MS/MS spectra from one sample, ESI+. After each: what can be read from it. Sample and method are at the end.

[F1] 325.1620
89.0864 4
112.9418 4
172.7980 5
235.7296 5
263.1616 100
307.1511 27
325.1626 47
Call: The ion is C15H26NaO6+. It comes off at 177 s.
Annotated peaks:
- 263.1616: C14H24NaO3+
- 307.1511: C15H24NaO5+
- 325.1626: C15H26NaO6+ precursor

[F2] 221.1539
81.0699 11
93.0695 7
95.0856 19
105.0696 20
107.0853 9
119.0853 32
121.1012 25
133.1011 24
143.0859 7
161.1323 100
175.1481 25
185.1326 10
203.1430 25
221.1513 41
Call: Likely formula C14H20O2 ([M+H]+, ion C14H21O2+). It comes off at 178 s.
Annotated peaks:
- 81.0699: C6H9+
- 93.0695: C7H9+
- 95.0856: C7H11+
- 105.0696: C8H9+
- 107.0853: C8H11+
- 119.0853: C9H11+
- 121.1012: C9H13+
- 133.1011: C10H13+
- 143.0859: C11H11+
- 161.1323: C12H17+
- 175.1481: C13H19+
- 185.1326: C14H17+
- 203.1430: C14H19O+
- 221.1513: C14H21O2+ precursor

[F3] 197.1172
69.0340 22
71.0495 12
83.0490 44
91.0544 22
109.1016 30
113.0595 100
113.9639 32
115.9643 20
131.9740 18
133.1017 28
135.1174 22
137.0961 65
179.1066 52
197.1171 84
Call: The ion is C11H17O3+. It comes off at 178 s.
Annotated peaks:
- 69.0340: C4H5O+
- 71.0495: C4H7O+
- 83.0490: C5H7O+
- 91.0544: C7H7+
- 109.1016: C8H13+
- 113.0595: C6H9O2+
- 133.1017: C10H13+
- 135.1174: C10H15+
- 137.0961: C9H13O+
- 179.1066: C11H15O2+
- 197.1171: C11H17O3+ precursor

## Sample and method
Organism or sample type: Rattus
Instrument: Q Exactive
Preparation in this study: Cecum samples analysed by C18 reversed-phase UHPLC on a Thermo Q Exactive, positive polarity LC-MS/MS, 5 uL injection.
Material: cecum
Method: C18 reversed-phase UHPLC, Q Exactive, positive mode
Dataset: SEED - Rat Cecum
Keywords: SEED, CMI, rat, cecum
